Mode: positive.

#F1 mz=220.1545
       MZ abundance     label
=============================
 114.0914       100 C6H12NO+
 220.1546        98 C10H22NO4+ (precursor)
 116.1071        60 C6H14NO+
  98.0965        45 C6H12N+
 202.1437        33 C10H20NO3+ (loss of H2O)
 160.1334        28 C8H18NO2+ (loss of C2H4O2)
 185.0810        27
 167.0705        23
 125.0598        23 C7H9O2+ (loss of C3H13NO2)
  84.0809        21 C5H10N+
 144.1020        19 C7H14NO2+ (loss of C3H8O2)
 158.1177        16 C8H16NO2+ (loss of C2H6O2)
  96.0808        16 C6H10N+
 142.1228        15 C8H16NO+ (loss of C2H6O3)
 139.0754        14 C8H11O2+ (loss of C2H11NO2)
 140.1071        14 C8H14NO+ (loss of C2H8O3)
  79.0544        13   C6H7+
  97.0649         8  C6H9O+
 121.0648         7 C8H9O+ (loss of C2H13NO3)
 115.0755         7 C6H11O2+
 127.0757         7 C7H11O2+ (loss of C3H11NO2)
 102.0915         4 C5H12NO+
Result: Ion formula C10H22NO4+; adduct and structure open. tR 0.8 min.

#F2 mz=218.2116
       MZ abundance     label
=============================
 218.2115       100 C12H28NO2+ (precursor)
 162.1489        17 C8H20NO2+ (loss of C4H8)
 144.1384         7 C8H18NO+ (loss of C4H10O)
  88.0758         4 C4H10NO+
 156.1385         4 C9H18NO+ (loss of C3H10O)
 174.1853         3 C10H24NO+ (loss of C2H4O)
 102.0914         2 C5H12NO+
 160.1333         2 C8H18NO2+ (loss of C4H10)
 155.0704         2
 201.0757         2
 137.0598         2
 130.1226         2 C7H16NO+ (loss of C5H12O)
 183.0655         1
 106.0863         1 C4H12NO2+
 165.0912         1
 118.1226         1 C6H16NO+
 100.1121         1 C6H14N+
 142.1591         1 C9H20N+ (loss of C3H8O2)
 165.0546         1
 114.0914         1 C6H12NO+
  98.0964         1 C6H12N+
 200.1291         1
Result: Ion formula C12H28NO2+; adduct and structure open. tR 0.8 min.
Possible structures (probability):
dibutyl-bis(2-hydroxyethyl)azanium, CCCC[N+](CCO)(CCO)CCCC as [M]+, p=0.30
Dodecanoic acid, CCCCCCCCCCCC(=O)O as [M+NH4]+, p=0.03
none of these, p=0.67

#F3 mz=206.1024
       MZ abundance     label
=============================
 171.0653       100 C8H11O4+ (loss of H2O + NH3)
 125.0598        58 C7H9O2+ (loss of CH7NO3)
  81.0701        33   C6H9+
  98.0965        22
 153.0547        20 C8H9O3+ (loss of 2 H2O + NH3)
 116.1070        16
 188.1282        16
 129.0546        13 C6H9O3+ (loss of C2H7NO2)
 160.1334        13
  79.0544        11   C6H7+
  90.0914         9
  97.0649         8  C6H9O+
 101.0598         7 C5H9O2+
 189.0758         6 C8H13O5+ (loss of NH3)
 143.0703         6 C7H11O3+ (loss of CH5NO2)
 142.1227         6
 111.0441         5 C6H7O2+ (loss of C2H9NO3)
  84.0809         5
 135.0441         4
 174.1488         3
Result: Ion formula C8H16NO5+; adduct and structure open. tR 0.8 min.

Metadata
Source given for the study: environmental samples
Mass spectrometer: Q Exactive
Preparation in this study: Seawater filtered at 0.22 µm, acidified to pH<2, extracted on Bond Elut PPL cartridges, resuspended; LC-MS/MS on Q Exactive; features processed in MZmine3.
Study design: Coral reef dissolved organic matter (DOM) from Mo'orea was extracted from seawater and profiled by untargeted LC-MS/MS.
Material: seawater DOM (PPL extract)
Setting: coral reef, Mo'orea
Method: Q Exactive LC-MS/MS, PPL extract
Data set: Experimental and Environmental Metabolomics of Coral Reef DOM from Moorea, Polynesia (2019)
